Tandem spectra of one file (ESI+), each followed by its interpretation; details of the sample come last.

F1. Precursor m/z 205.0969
++++ 50-100%: 188.0700 [C11H10NO2+ (NH3 lost)]
+++ 15-50%: 205.0976 [precursor]
++ 4-15%: 132.0794 [C9H10N+ (C2H3NO2 lost)], 146.0593 [C9H8NO+ (C2H5NO lost)], 147.0616, 159.0907 [C10H11N2+ (CH2O2 lost)], 170.0575, 189.0741
+ 0-4%: 144.0764, 146.0384, 155.0661, 171.0596, 186.0722, 188.0132
Result: Level 2: Tryptophan | C11H12N2O2 | [M+H]+ | NC(Cc1c[nH]c2ccccc12)C(=O)O The isomer O=C(O)CNCc1c[nH]c2ccccc12 fits about as well. Compound class: Indoles and derivatives. Retention time: 1.2 min.

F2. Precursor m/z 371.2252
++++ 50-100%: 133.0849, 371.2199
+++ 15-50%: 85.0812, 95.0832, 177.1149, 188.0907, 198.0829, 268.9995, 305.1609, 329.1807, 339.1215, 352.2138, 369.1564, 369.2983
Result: Not annotated. Retention time: 2.4 min.

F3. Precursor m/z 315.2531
++++ 50-100%: 205.1937 [C15H25+ (C3H10O4 lost)], 223.2040 [C15H27O+ (C3H8O3 lost)]
+++ 15-50%: 241.2153 [C15H29O2+ (C3H6O2 lost)], 297.2430 [C18H33O3+ (H2O lost)], 315.2499 [precursor]
++ 4-15%: 95.0876, 109.1032, 121.0973, 123.1179 [C9H15+ (C9H20O4 lost)], 135.1157 [C10H15+ (C8H20O4 lost)], 163.1457, 206.1996, 224.2059, 298.2473
Result: Ion C18H35O4+, likely [M+H]+ of C18H34O4; structure open. Class: Glycerolipids. Retention time: 6.4 min.

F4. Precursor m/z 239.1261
++++ 50-100%: 163.0763 [C10H11O2+ (C3H8O2 lost)]
+++ 15-50%: 105.0320 [C7H5O+ (C6H14O3 lost)]
++ 4-15%: 83.0855 [C6H11+ (C7H8O4 lost)], 99.0780, 106.0397, 173.9391, 179.1010, 195.1391 [C12H19O2+ (CO2 lost)]
Result: Ion C13H19O4+, likely [M+H]+ of C13H18O4; structure open. Class: Benzene and substituted derivatives. Retention time: 4.0 min.
Possible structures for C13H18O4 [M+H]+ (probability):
  1-(2-hydroxypropoxy)propan-2-yl benzoate, CC(O)COCC(C)OC(=O)c1ccccc1 (0.30)
  3-(3-hydroxypropoxy)propyl benzoate, O=C(OCCCOCCCO)c1ccccc1 (0.12)
  2-(2-hydroxypropoxy)propyl benzoate, CC(O)COC(C)COC(=O)c1ccccc1 (0.06)
  1-(1-hydroxypropan-2-yloxy)propan-2-yl benzoate, CC(CO)OCC(C)OC(=O)c1ccccc1 (0.06)
  2-(1-hydroxypropan-2-yloxy)propyl benzoate, CC(CO)OC(C)COC(=O)c1ccccc1 (0.03)
  not listed (0.43)

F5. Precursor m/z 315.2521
++++ 50-100%: 205.1926, 223.2055 [C15H27O+ (C3H8O3 lost)]
+++ 15-50%: 95.0855 [C7H11+], 224.2097, 297.2415 [C18H33O3+ (H2O lost)], 315.2546 [precursor]
++ 4-15%: 81.0724, 97.1017 [C7H13+], 107.0857 [C8H11+], 109.0993, 132.0993, 135.1161 [C10H15+ (C8H20O4 lost)], 241.2193, 298.2475
Result: Ion C18H35O4+, likely [M+H]+ of C18H34O4; structure open. Class: Glycerolipids. Retention time: 6.4 min.

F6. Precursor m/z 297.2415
++++ 50-100%: 279.2303 [C18H31O2+ (H2O lost)]
+++ 15-50%: 280.2338, 297.2416 [precursor]
++ 4-15%: 97.1008 [C7H13+], 113.0949 [C7H13O+ (C11H20O2 lost)], 121.0989, 133.1078, 243.2161, 261.2217 [C18H29O+ (2 H2O lost)], 277.2138
+ 0-4%: 95.0848, 139.1120, 147.1107, 167.1432
Result: The ion is C18H33O3+. Retention time: 6.3 min.

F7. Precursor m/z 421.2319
++++ 50-100%: 421.2319 [precursor]
+++ 15-50%: 321.1444 [C12H27NaO6P+ (C6H12O lost)]
++ 4-15%: 221.0539 [C6H15NaO5P+]
+ 0-4%: 109.1045, 146.9809 [C2H5NaO4P+], 174.0534, 198.9912, 203.0457, 215.1333, 322.1439, 361.2523, 385.2133, 419.2353, 419.2664
Result: Ion C18H39NaO7P+, likely [M+Na]+ of C18H39O7P; structure open. Class: Organic phosphoric acids and derivatives. Retention time: 6.2 min.
Possible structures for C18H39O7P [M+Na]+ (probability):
  Tri(butoxyethyl)phosphate, CCCCOCCOP(=O)(OCCOCCCC)OCCOCCCC (0.16)
  not listed (0.84)

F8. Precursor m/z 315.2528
++++ 50-100%: 223.2053 [C15H27O+ (C3H8O3 lost)], 297.2410 [C18H33O3+ (H2O lost)]
+++ 15-50%: 109.0999 [C8H13+], 121.0989, 135.1275, 205.1936 [C15H25+ (C3H10O4 lost)]
++ 4-15%: 107.0703 [C4H11O3+], 107.0834, 154.1277, 206.2032, 224.2111, 241.2174 [C15H29O2+ (C3H6O2 lost)], 279.1147, 280.2429
Result: Ion C18H35O4+, likely [M+H]+ of C18H34O4; structure open. Retention time: 6.4 min.

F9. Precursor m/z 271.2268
++++ 50-100%: 235.2043 [C16H27O+ (2 H2O lost)], 253.2181
+++ 15-50%: 109.1004 [C8H13+ (C8H18O3 lost)], 123.1155 [C9H15+ (C7H16O3 lost)], 193.1929, 207.2107 [C15H27+ (CH2O2 + H2O lost)], 217.1957 [C16H25+ (3 H2O lost)], 218.1956, 236.2071
++ 4-15%: 121.0967, 137.0924, 208.2121, 211.2063 [C14H27O+ (C2H4O2 lost)], 271.2267 [precursor]
Result: The ion is C16H31O3+. Retention time: 6.3 min.

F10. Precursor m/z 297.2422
++++ 50-100%: 279.2320 [C18H31O2+ (H2O lost)]
+++ 15-50%: 261.2189 [C18H29O+ (2 H2O lost)], 297.2440 [precursor]
++ 4-15%: 95.0867, 97.1015 [C7H13+], 99.0807 [C6H11O+ (C12H22O2 lost)], 123.1171 [C9H15+ (C9H18O3 lost)], 147.1158 [C11H15+ (C7H18O3 lost)], 163.1482 [C12H19+ (C6H14O3 lost)], 167.1426 [C11H19O+ (C7H14O2 lost)], 243.2079, 277.2225, 280.2323, 295.2232
Result: Ion C18H33O3+, likely [M+H]+ of C18H32O3; structure open. Class: Fatty Acyls. Retention time: 6.3 min.

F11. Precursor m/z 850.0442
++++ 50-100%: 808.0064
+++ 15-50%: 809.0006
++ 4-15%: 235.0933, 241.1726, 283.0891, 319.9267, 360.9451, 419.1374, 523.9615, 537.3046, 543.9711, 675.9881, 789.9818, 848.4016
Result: Unknown. Retention time: 4.8 min.

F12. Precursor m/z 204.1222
++++ 50-100%: 158.1176 [C8H16NO2+ (CH2O2 lost)]
+++ 15-50%: 204.1206 [precursor]
++ 4-15%: 86.0975 [C5H12N+ (C4H6O4 lost)], 97.9906, 166.0803, 186.1116 [C9H16NO3+ (H2O lost)]
Result: The ion is C9H18NO4+. Class: Carboxylic acids and derivatives. Retention time: 2.6 min.

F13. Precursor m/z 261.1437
++++ 50-100%: 261.1435 [precursor]
+++ 15-50%: 132.1010 [C6H14NO2+ (C5H7NO3 lost)]
++ 4-15%: 133.1010 [C10H13+ (CH8N2O5 lost)], 198.1134 [C10H16NO3+ (CH5NO2 lost)]
+ 0-4%: 180.1223 [C7H18NO4+ (C4H3NO lost)], 222.0837, 243.2311, 244.1192 [C11H18NO5+ (NH3 lost)], 245.0852, 246.1153, 259.1352
Result: Ion C11H21N2O5+, likely [M+H]+ of C11H20N2O5; structure open. Class: Carboxylic acids and derivatives. Retention time: 1.5 min.
Possible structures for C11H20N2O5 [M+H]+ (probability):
  gamma-Glutamylleucine, CC(C)CC(NC(=O)CCC(N)C(=O)O)C(=O)O (0.12)
  gamma-Glu-Ile, CCC(C)C(NC(=O)CCC(N)C(=O)O)C(=O)O (0.06)
  2-[[(4S)-4-amino-4-carboxybutanoyl]amino]hexanoic acid, CCCCC(NC(=O)CCC(N)C(=O)O)C(=O)O (0.03)
  not listed (0.79)

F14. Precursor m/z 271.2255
++++ 50-100%: 207.2104 [C15H27+ (CH2O2 + H2O lost)], 235.2044 [C16H27O+ (2 H2O lost)]
+++ 15-50%: 95.0858 [C7H11+ (C9H20O3 lost)], 97.1015 [C7H13+ (C9H18O3 lost)], 211.2057 [C14H27O+ (C2H4O2 lost)], 217.1924, 236.2133, 237.2201, 253.2174 [C16H29O2+ (H2O lost)], 254.2132, 255.2331, 271.2236 [precursor]
++ 4-15%: 219.2134, 252.2026
Result: The ion is C16H31O3+. Retention time: 6.2 min.

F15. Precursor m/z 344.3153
++++ 50-100%: 308.2963 [C20H38NO+ (2 H2O lost)]
+++ 15-50%: 107.0688 [C4H11O3+], 309.2988, 326.3045 [C20H40NO2+ (H2O lost)], 327.1957, 344.3173 [precursor]
++ 4-15%: 111.0816, 185.1251, 279.3044, 290.2769, 292.2748, 306.2830, 307.2818, 327.3138
Result: The ion is C20H42NO3+. Retention time: 5.5 min.

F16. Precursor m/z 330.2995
++++ 50-100%: 294.2782 [C19H36NO+ (2 H2O lost)]
+++ 15-50%: 148.9891, 292.2631, 295.2808, 312.2900 [C19H38NO2+ (H2O lost)], 330.3000 [precursor]
++ 4-15%: 211.2046 [C14H27O+ (C5H13NO2 lost)], 236.2178, 253.0035, 263.2614, 264.2700 [C18H34N+ (CH6O3 lost)], 274.2463, 276.2708, 313.2944
Result: Ion C19H40NO3+, likely [M+H]+ of C19H39NO3; structure open. Retention time: 5.2 min.

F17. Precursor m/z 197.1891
++++ 50-100%: 109.0998 [C8H13+ (C5H12O lost)], 197.1881 [precursor]
+++ 15-50%: 95.0863 [C7H11+ (C6H14O lost)], 96.0995, 97.1020 [C7H13+ (C6H12O lost)], 123.1163 [C9H15+ (C4H10O lost)], 126.0934, 179.1786 [C13H23+ (H2O lost)]
++ 4-15%: 95.0464, 151.0799, 180.1970, 190.9517
Result: The ion is C13H25O+. Retention time: 6.6 min.

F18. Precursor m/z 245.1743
++++ 50-100%: 217.1432 [C11H21O4+ (C2H4 lost)]
+++ 15-50%: 245.1731 [precursor]
++ 4-15%: 93.0694 [C7H9+ (C6H16O4 lost)], 107.0827, 125.0966 [C8H13O+ (C5H12O3 lost)], 153.0912, 199.1331 [C11H19O3+ (C2H6O lost)], 218.1414
+ 0-4%: 111.0824, 126.1004, 200.1420, 204.9232, 219.1429, 231.1485
Result: Tentative: Diethyl azelate (C13H24O4, [M+H]+), CCOC(=O)CCCCCCCC(=O)OCC, or a close isomer. Belongs to Lipids and lipid-like molecules / Fatty Acyls. Retention time: 5.7 min.

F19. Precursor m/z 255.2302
++++ 50-100%: 237.2207 [C16H29O+ (H2O lost)]
+++ 15-50%: 125.0970 [C8H13O+ (C8H18O lost)], 153.1239, 157.1198, 219.2114 [C16H27+ (2 H2O lost)], 255.2315 [precursor]
++ 4-15%: 95.0844 [C7H11+ (C9H20O2 lost)], 111.0785, 127.1494, 133.1026, 167.1442, 194.0876, 217.1798, 241.1969
Result: Ion C16H31O2+, likely [M+H]+ of C16H30O2; structure open. Retention time: 5.7 min.

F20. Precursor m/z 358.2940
++++ 50-100%: 358.2910 [precursor]
+++ 15-50%: 85.0279 [C4H5O2+], 144.1026 [C7H14NO2+], 299.2183, 340.2884
++ 4-15%: 109.0635 [C7H9O+], 132.0258, 194.0519, 224.1414, 257.1825, 285.1219, 341.2384, 342.2385, 343.2326
Result: CAR 13:0, C20H39NO4, [M+H]+; acylcarnitine by its class-specific fragments. Retention time: 5.3 min.

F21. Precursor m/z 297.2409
++++ 50-100%: 279.2305 [C18H31O2+ (H2O lost)], 297.2420 [precursor]
++ 4-15%: 97.1054, 99.0786, 125.0993, 134.0989, 137.1387, 153.0930, 178.1673, 179.1844, 183.1319, 185.1571, 233.2284, 281.2424
Result: Ion C18H33O3+, likely [M+H]+ of C18H32O3; structure open. Retention time: 6.5 min.

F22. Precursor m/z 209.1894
++++ 50-100%: 209.1884 [precursor]
+++ 15-50%: 95.0837, 191.1790 [C14H23+ (H2O lost)]
++ 4-15%: 98.1037, 99.0778, 99.1144, 109.1020 [C8H13+ (C6H12O lost)], 121.1047, 123.1159 [C9H15+ (C5H10O lost)], 125.1335 [C9H17+ (C5H8O lost)], 135.1122, 149.1281, 153.1241, 192.1816
Result: The ion is C14H25O+. May be an in-source fragment. Retention time: 6.5 min.

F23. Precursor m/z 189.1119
++++ 50-100%: 189.1125 [precursor]
+++ 15-50%: 125.0976
++ 4-15%: 97.1002 [C7H13+ (C2H4O4 lost)], 171.1005 [C9H15O3+ (H2O lost)]
+ 0-4%: 101.0614, 107.0850 [C8H11+ (CH6O4 lost)], 143.1067 [C8H15O2+ (CH2O2 lost)], 167.0600, 167.9590
Result: C9H16O4, seen as [M+H]+. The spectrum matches Azelaic acid, OC(=O)CCCCCCCC(=O)O (MSI level 2). Lipid shorthand: FA 9:1;O2. Compound class: Lipids and lipid-like molecules / Fatty Acyls. Retention time: 3.1 min.

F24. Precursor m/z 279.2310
++++ 50-100%: 279.2317 [precursor]
+++ 15-50%: 95.0849 [C7H11+ (C11H20O2 lost)]
++ 4-15%: 81.0704 [C6H9+ (C12H22O2 lost)], 123.1163 [C9H15+ (C9H16O2 lost)], 137.1320 [C10H17+ (C8H14O2 lost)], 149.1305, 151.1470 [C11H19+ (C7H12O2 lost)], 173.1318, 179.1423 [C12H19O+ (C6H12O lost)], 195.1380 [C12H19O2+ (C6H12 lost)], 209.1523 [C13H21O2+ (C5H10 lost)], 223.1688 [C14H23O2+ (C4H8 lost)], 261.2202 [C18H29O+ (H2O lost)]
+ 0-4%: 107.0851 [C8H11+ (C10H20O2 lost)]
Result: Level 3: C18H30O2 | [M+H]+ | FA 18:3 or isomer. Compound class: fatty acid. Retention time: 5.9 min.

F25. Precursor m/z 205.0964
++++ 50-100%: 188.0692 [C11H10NO2+ (NH3 lost)]
+++ 15-50%: 205.0961 [precursor]
++ 4-15%: 146.0623, 159.0940, 170.0605 [C11H8NO+ (H2O + NH3 lost)], 189.0776
+ 0-4%: 144.0766, 160.0939, 181.9868
Result: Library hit: Tryptophan; C11H12N2O2; [M+H]+; c12ccccc1[nH]cc2CC(N)C(=O)O. The spectrum does not separate it from O=C(O)CNCc1c[nH]c2ccccc12. Class: Indoles and derivatives. Retention time: 1.3 min.

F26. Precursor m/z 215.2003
++++ 50-100%: 215.1994 [precursor]
+++ 15-50%: 103.0751 [C5H11O2+ (C8H16 lost)]
++ 4-15%: 89.0593, 97.1006 [C7H13+ (C6H14O2 lost)]
+ 0-4%: 79.0541 [C6H7+ (C7H20O2 lost)], 111.0795 [C7H11O+ (C6H16O lost)], 117.0907 [C6H13O2+ (C7H14 lost)], 123.1119, 131.1071 [C7H15O2+ (C6H12 lost)], 149.1337, 155.1041, 159.1372 [C9H19O2+ (C4H8 lost)], 180.1791, 195.1696
Result: Ion C13H27O2+, likely [M+H]+ of C13H26O2; structure open. Class: Fatty Acyls. Retention time: 6.6 min.

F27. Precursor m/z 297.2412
++++ 50-100%: 279.2316 [C18H31O2+ (H2O lost)]
+++ 15-50%: 280.2341, 297.2402 [precursor]
++ 4-15%: 95.0858 [C7H11+], 113.0960 [C7H13O+ (C11H20O2 lost)], 133.1004 [C10H13+ (C8H20O3 lost)], 135.1188, 261.2197 [C18H29O+ (2 H2O lost)], 277.2154, 278.2223
+ 0-4%: 149.1264, 151.1125, 233.2253, 295.2266
Result: The ion is C18H33O3+. Retention time: 6.4 min.

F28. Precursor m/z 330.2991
++++ 50-100%: 294.2784 [C19H36NO+ (2 H2O lost)]
+++ 15-50%: 264.2658, 312.2890 [C19H38NO2+ (H2O lost)], 330.2969 [precursor]
++ 4-15%: 109.0961, 231.1380, 247.1278, 256.0353, 262.2541 [C18H32N+ (CH8O3 lost)], 274.2493, 292.2612, 295.2857
+ 0-4%: 135.1201, 294.2445
Result: Ion C19H40NO3+, likely [M+H]+ of C19H39NO3; structure open. Retention time: 5.1 min.

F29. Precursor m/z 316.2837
++++ 50-100%: 280.2620 [C18H34NO+ (2 H2O lost)]
+++ 15-50%: 250.2511 [C17H32N+ (CH6O3 lost)], 299.1588, 316.2790
++ 4-15%: 85.8695, 122.1002, 149.0538, 167.1114, 249.1481, 251.2517, 256.2668, 278.2460, 281.2724, 299.2805
Result: The ion is C18H38NO3+. Retention time: 4.9 min.
Possible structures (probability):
  FA 18:1+1O, CCCCCCCCC1OC1CCCCCCCC(=O)O as [M+NH4]+ (0.25)
  CC1NC(CCCCCCCCCCC(O)CO)CCC1O as [M+H]+ (0.04)
  not listed (0.71)

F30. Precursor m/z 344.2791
++++ 50-100%: 106.0490 [C3H8NO3+], 344.2793 [precursor]
+++ 15-50%: 117.0518, 239.2384 [C16H31O+ (C3H7NO3 lost)]
++ 4-15%: 107.0590, 111.1161 [C8H15+], 123.1181, 185.1261, 240.2328 [C15H30NO+ (C4H8O3 lost)], 241.2439, 324.3263, 327.2540 [C19H35O4+ (NH3 lost)], 333.1393, 342.2761
Result: The ion is C19H38NO4+. Class: Carboxylic acids and derivatives. Retention time: 6.5 min.

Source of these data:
Species: Homo sapiens
Acquired on: maXis
Study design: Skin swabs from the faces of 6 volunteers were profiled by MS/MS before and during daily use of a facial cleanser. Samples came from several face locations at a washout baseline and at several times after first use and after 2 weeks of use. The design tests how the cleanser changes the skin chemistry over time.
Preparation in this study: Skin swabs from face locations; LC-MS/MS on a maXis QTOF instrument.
Treatment: Colgate facial cleanser
Time: day 14, 88 hours after use
Material: facial skin swab
Title: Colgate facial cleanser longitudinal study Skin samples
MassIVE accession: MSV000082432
